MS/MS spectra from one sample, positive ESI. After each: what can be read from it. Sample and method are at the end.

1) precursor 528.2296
HIGH, over 33%:
200.1280 [C10H18NO3+]; 246.1339 [C11H20NO5+]
MID, 8 to 33%:
86.0967 [C5H12N+]; 97.0281 [C5H5O2+]; 115.0400 [C5H7O3+]; 218.1396 [C10H20NO4+]; 228.1228 [C11H18NO4+]; 247.1384
LOW, up to 8%:
131.0553; 132.1018 [C6H14NO2+]; 182.1188 [C10H16NO2+]; 190.0718 [C7H12NO5+]; 201.1331; 210.1121 [C11H16NO3+]; 264.1429; 332.1674; 378.1742; 464.2110
ID: The ion is C21H38NO14+. Estimated probability 0.97. Retention 58 s.

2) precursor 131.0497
HIGH, over 33%:
77.0390 [C6H5+]; 103.0545 [C8H7+]
MID, 8 to 33%:
95.0478; 104.0579; 105.0450
LOW, up to 8%:
75.0248; 88.9528; 97.0076; 102.0461; 112.0355
ID: The ion is C9H7O+. Estimated probability 1.00. Retention 69 s.

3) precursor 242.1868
HIGH, over 33%:
84.0815 [C5H10N+]; 86.0975 [C5H12N+]; 112.0756 [C6H10NO+]; 113.1087; 141.1030 [C7H13N2O+]; 152.1437 [C10H18N+]; 197.1650 [C11H21N2O+]; 198.1242 [C9H16N3O2+]; 225.1598 [C12H21N2O2+]
MID, 8 to 33%:
85.0392 [C3H5N2O+]; 95.0613 [C5H7N2+]; 96.0811 [C6H10N+]; 116.0706 [C5H10NO2+]; 129.0994; 141.0647; 152.1183 [C8H14N3+]; 153.1035 [C8H13N2O+]; 153.1469
ID: The ion is C12H24N3O2+. Estimated probability 0.98. Retention 83 s.
Chance of each structure for C12H23N3O2 [M+H]+: 3-(4-aminobutyl)-6-(2-methylpropyl)piperazine-2,5-dione, CC(C)CC1NC(=O)C(CCCCN)NC1=O 0.34; 3-(4-aminobutyl)-6-[(2S)-butan-2-yl]piperazine-2,5-dione, CCC(C)C1NC(=O)C(CCCCN)NC1=O (in silico) 0.12; something else 0.54

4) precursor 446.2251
HIGH, over 33%:
86.0597 [C4H8NO+]; 143.0818 [C6H11N2O2+]; 143.1189 [C7H15N2O+]; 171.0762 [C7H11N2O3+]; 276.1183 [C10H18N3O6+]
MID, 8 to 33%:
84.0429; 86.0968 [C5H12N+]; 163.0725 [C5H11N2O4+]; 181.0960; 231.0993 [C9H15N2O5+]; 258.1093 [C10H16N3O5+]; 259.1091
LOW, up to 8%:
84.0794; 87.1004; 102.0572; 130.0495 [C5H8NO3+]; 205.0799; 304.1079
ID: C18H32N5O8+; most likely C18H31N5O8 as [M+H]+. No structure assigned. Estimated probability 0.94. Retention 106 s.
Chance of each structure for C18H31N5O8 [M+H]+: CC(C)CC(NC(=O)CN)C(=O)N1CC(O)CC1C(=O)NCC(=O)NC(CO)C(=O)O (in silico) 0.07; CCC(C)C(NC(=O)CN)C(=O)N1CC(O)CC1C(=O)NCC(=O)NC(CO)C(=O)O (in silico) 0.04; something else 0.89

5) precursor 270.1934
HIGH, over 33%:
183.1518; 211.1443 [C11H19N2O2+]
MID, 8 to 33%:
84.0814 [C5H10N+]; 86.0963 [C5H12N+]; 98.0601 [C5H8NO+]; 166.1279; 212.1527; 270.1936 [C12H24N5O2+ precursor]
LOW, up to 8%:
97.9693; 110.0737; 120.0824; 141.1033 [C7H13N2O+]; 157.1403; 167.8658; 169.1103; 184.1547; 222.0442; 244.0630
ID: C12H24N5O2+; most likely C12H23N5O2 as [M+H]+. No structure assigned. Likely class: Carboxylic acids and derivatives. Estimated probability 0.93. Retention 107 s.
Chance of each structure for C12H23N5O2 [M+H]+: cyclo(L-Leu-Arg), CC(C)CC1NC(=O)C(CCCNC(=N)N)NC1=O 0.49; CCC(C)C1NC(=O)C(CCCNC(=N)N)NC1=O (in silico) 0.08; something else 0.43

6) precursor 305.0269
HIGH, over 33%:
184.0071 [C7H6NO3S+]; 215.9786 [C7H6NO3S2+]
MID, 8 to 33%:
84.0451 [C4H6NO+]; 86.0965; 143.1208; 155.9753; 158.0276 [C6H8NO2S+]; 165.9948; 173.9850 [C5H4NO4S+]; 185.0097; 186.0026; 197.9678 [C7H4NO2S2+]; 217.1350
LOW, up to 8%:
86.9904 [C3H3OS+]; 110.0699; 127.0877 [C6H11N2O+]; 132.1012; 145.0599
ID: C10H13N2O5S2+; most likely C10H12N2O5S2 as [M+H]+. No structure assigned. Estimated probability 0.93. Retention 120 s.
Chance of each structure for C10H12N2O5S2 [M+H]+: NC(CSCCC(=O)c1nc(C(=O)O)cs1)C(=O)O (in silico) 0.22; something else 0.78

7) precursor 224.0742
HIGH, over 33%:
91.0547 [C7H7+]; 103.0540 [C8H7+]; 120.0803 [C8H10N+]; 135.0260 [C8H7S+]
MID, 8 to 33%:
111.0937; 115.9486; 118.0648 [C8H8N+]; 119.0536 [C5H11OS+]; 123.0859; 144.0833; 150.0892; 151.0943; 178.0674; 222.0467
LOW, up to 8%:
100.9921; 110.0632; 131.0684; 145.0417
ID: C11H14NO2S+; most likely C11H13NO2S as [M+H]+. No structure assigned. Estimated probability 0.92. Retention 157 s.
Chance of each structure for C11H13NO2S [M+H]+: 2-benzyl-1,3-thiazolidine-4-carboxylic acid, O=C(O)C1CSC(Cc2ccccc2)N1 0.48; O=C(O)C(CS)N=CCc1ccccc1 (in silico) 0.04; something else 0.48

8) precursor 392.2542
HIGH, over 33%:
86.0974 [C5H12N+]; 120.0814 [C8H10N+]
MID, 8 to 33%:
103.0581; 121.0860; 130.0742; 145.0760 [C9H9N2+]; 149.0251; 156.0787; 180.1106; 185.1053; 230.1119; 233.1671; 245.1836; 295.1493; 302.1609; 320.1539
LOW, up to 8%:
159.0979; 182.0797
ID: The ion is C21H34N3O4+. Estimated probability 0.98. Retention 179 s.
Chance of each structure for C21H33N3O4 [M+H]+: Phe-Leu-Ile, CCC(C)C(NC(=O)C(CC(C)C)NC(=O)C(N)Cc1ccccc1)C(=O)O 0.14; Phe-Ile-Ile, CCC(C)C(NC(=O)C(NC(=O)C(N)Cc1ccccc1)C(C)CC)C(=O)O 0.13; Phe-Leu-Leu, CC(C)CC(NC(=O)C(CC(C)C)NC(=O)C(N)Cc1ccccc1)C(=O)O 0.11; Phe-Ile-Leu, CCC(C)C(NC(=O)C(N)Cc1ccccc1)C(=O)NC(CC(C)C)C(=O)O 0.11; Leu-Phe-Leu, CC(C)CC(N)C(=O)NC(Cc1ccccc1)C(=O)NC(CC(C)C)C(=O)O 0.06; something else 0.45

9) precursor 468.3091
HIGH, over 33%:
104.1078 [C5H14NO+]; 184.0747 [C5H15NO4P+]
MID, 8 to 33%:
342.7984; 435.2512
LOW, up to 8%:
103.0737; 109.1025; 124.9965; 125.9842; 185.0742; 202.0284; 307.8581; 313.3167; 315.1675; 344.8966; 364.8252; 402.0174; 447.2437; 468.3150 [C22H47NO7P+ precursor]
ID: Fragments are those of a lysophosphatidylcholine. Mass fits LPC 14:0, C22H46NO7P, as [M+H]+. Retention 331 s.

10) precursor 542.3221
HIGH, over 33%:
104.1077 [C5H14NO+]; 483.2488 [C23H41NaO7P+]; 484.2506
MID, 8 to 33%:
86.0968 [C5H12N+]; 146.9828 [C2H5NaO4P+]; 337.2744 [C21H37O3+]
LOW, up to 8%:
81.0708; 105.1125; 162.9463; 184.0742; 337.2052; 338.2729; 439.2246; 455.1917; 473.1968; 485.2610; 502.3259; 542.3240 [C26H50NNaO7P+ precursor]
ID: C26H50NNaO7P+; most likely C26H50NO7P as [M+Na]+. No structure assigned. Estimated probability 0.99. Retention 363 s.

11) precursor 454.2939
HIGH, over 33%:
313.2764
MID, 8 to 33%:
95.0866 [C7H11+]; 175.1133; 314.2756; 331.0473; 351.1322; 415.2800
LOW, up to 8%:
82.0742; 85.1017 [C6H13+]; 99.0815 [C6H11O+]; 107.0910; 124.9985; 193.0496 [C10H9O4+]; 221.0309; 293.2034; 312.1270; 329.1742 [C13H30O7P+]; 353.1775
ID: [M+H]+ of LPE 16:0, C21H44NO7P (rule-based lipid annotation). Retention 364 s.

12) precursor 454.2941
HIGH, over 33%:
313.2732 [C19H37O3+]
MID, 8 to 33%:
95.0853 [C7H11+]; 109.1029; 179.1811; 226.8988; 236.1739; 259.1697; 271.9388; 275.2581 [C16H35O3+]; 282.2917; 291.1727 [C14H28O4P+]; 292.0606; 359.2501; 405.3336; 415.2834 [C19H44O7P+]
LOW, up to 8%:
124.0180; 298.1277; 314.2768
ID: Level 3: LPE 16:0 | C21H44NO7P | [M+H]+. Retention 365 s.

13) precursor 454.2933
HIGH, over 33%:
313.2741 [C19H37O3+]
MID, 8 to 33%:
155.0111 [C3H8O5P+]; 282.2797 [C18H36NO+]; 314.2766
LOW, up to 8%:
81.0714; 85.1006; 95.0855; 98.9827; 125.0033; 137.1334; 173.0185; 216.0615; 239.2346; 283.2838; 315.2841; 406.3178; 416.2796; 434.3239
ID: [M+H]+ of LPE 16:0, C21H44NO7P (rule-based lipid annotation). Branching and the place of the chain on the backbone are not determined. Retention 371 s.

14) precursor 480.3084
HIGH, over 33%:
104.1077 [C5H14NO+]; 339.2895 [C21H39O3+]
MID, 8 to 33%:
82.0750; 86.0955; 149.1358; 155.0123; 167.1443 [C11H19O+]; 178.0872 [C10H12NO2+]; 184.0740 [C5H15NO4P+]; 216.0675; 219.1712; 260.9858; 308.2859; 310.3208; 335.1498; 340.2992; 341.3078 [C21H41O3+]; 434.1937
ID: The ion is C23H47NO7P+. Estimated probability 0.98. Retention 380 s.

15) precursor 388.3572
HIGH, over 33%:
105.0704 [C8H9+]
MID, 8 to 33%:
122.0999; 147.0622; 173.0990; 184.0747
LOW, up to 8%:
79.0572; 80.9466; 83.0867; 107.0801; 176.9578; 181.9883; 227.0367; 264.2619; 267.8934; 269.1573; 295.0363; 309.7442; 340.2995 [C24H38N+]
ID: The ion is C26H46NO+. Estimated probability 0.99. Retention 391 s.

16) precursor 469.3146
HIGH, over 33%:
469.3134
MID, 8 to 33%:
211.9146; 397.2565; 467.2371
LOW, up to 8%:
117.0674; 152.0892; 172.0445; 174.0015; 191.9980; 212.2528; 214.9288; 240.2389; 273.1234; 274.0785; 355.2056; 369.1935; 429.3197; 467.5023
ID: Not annotated. Retention 392 s.

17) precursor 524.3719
HIGH, over 33%:
104.1073 [C5H14NO+]; 184.0736 [C5H15NO4P+]
MID, 8 to 33%:
86.0969 [C5H12N+]; 524.3750 [C26H55NO7P+ precursor]
LOW, up to 8%:
85.1014; 95.0868; 105.1109; 124.9997 [C2H6O4P+]; 185.0779; 205.9926; 258.1055; 339.2911; 341.3077; 342.3096; 506.3608
ID: LPC 18:0, C26H54NO7P, [M+H]+; lysophosphatidylcholine by its class-specific fragments. Retention 397 s.

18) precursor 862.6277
HIGH, over 33%:
264.2692 [C18H34N+]; 520.5105 [C34H66NO2+]
MID, 8 to 33%:
252.2723; 265.2713; 282.2820; 521.5180
LOW, up to 8%:
184.0719; 253.2742; 256.2635 [C16H34NO+]; 266.2718; 283.2788; 490.4977 [C33H64NO+]; 502.4933; 503.5048; 522.5047; 682.5630 [C40H76NO7+]; 844.6078; 845.6254
ID: [M+H]+ of Hex2Cer 18:1;O2/16:0, C46H87NO13; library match, given at the level the spectrum supports. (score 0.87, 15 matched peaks). Retention 405 s.

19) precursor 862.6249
HIGH, over 33%:
264.2695 [C18H34N+]; 520.5100 [C34H66NO2+]
MID, 8 to 33%:
252.2705 [C17H34N+]; 265.2725; 282.2795 [C18H36NO+]; 502.4972 [C34H64NO+]; 521.5128
LOW, up to 8%:
211.2066; 253.2746; 256.2624; 266.2765; 283.2845; 490.4998 [C33H64NO+]; 503.5019; 504.5161 [C34H66NO+]; 522.5168; 844.6094; 845.6168
ID: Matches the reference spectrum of Hex2Cer 18:1;O2/16:0: C46H87NO13, ion [M+H]+. Double-bond positions are not determined. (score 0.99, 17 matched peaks). Retention 408 s.

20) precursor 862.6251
HIGH, over 33%:
264.2694 [C18H34N+]; 520.5092 [C34H66NO2+]
MID, 8 to 33%:
252.2690 [C17H34N+]; 265.2729; 282.2787 [C18H36NO+]; 502.4997 [C34H64NO+]; 521.5148
LOW, up to 8%:
247.2463; 256.2636 [C16H34NO+]; 266.2760; 283.2824; 490.5009 [C33H64NO+]; 491.5022; 503.5008; 504.5076; 522.5117; 844.6161 [C46H86NO12+]; 845.6254
ID: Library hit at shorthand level: Hex2Cer 18:1;O2/16:0 | C46H87NO13 | [M+H]+. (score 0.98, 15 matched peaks). Retention 409 s.

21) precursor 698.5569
HIGH, over 33%:
264.2694 [C18H34N+]
MID, 8 to 33%:
252.2689 [C17H34N+]; 265.2707; 518.4911
LOW, up to 8%:
253.2760; 254.2481; 266.2818; 272.2592; 282.2789 [C18H36NO+]; 283.2786; 296.2563; 506.4948 [C33H64NO2+]; 519.4972; 520.5079 [C34H66NO2+]; 521.5125; 536.5021 [C34H66NO3+]; 537.5074; 698.5547 [C40H76NO8+ precursor]
ID: [M+H]+ of HexCer 18:1;O2/16:1, C40H75NO8 (rule-based lipid annotation). Retention 418 s.

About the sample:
Sample origin: Actinomyces viscosus
Acquired on: maXis
Preparation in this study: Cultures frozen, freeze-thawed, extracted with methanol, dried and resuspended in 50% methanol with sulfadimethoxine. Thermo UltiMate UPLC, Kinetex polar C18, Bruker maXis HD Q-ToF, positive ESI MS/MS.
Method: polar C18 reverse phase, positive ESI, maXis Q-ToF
Medium: fecal culture medium with bile salts
Strain: Actinomyces viscosus C505
Time: 72 h anaerobic incubation
Material: bacterial culture
Extract: methanol
Title: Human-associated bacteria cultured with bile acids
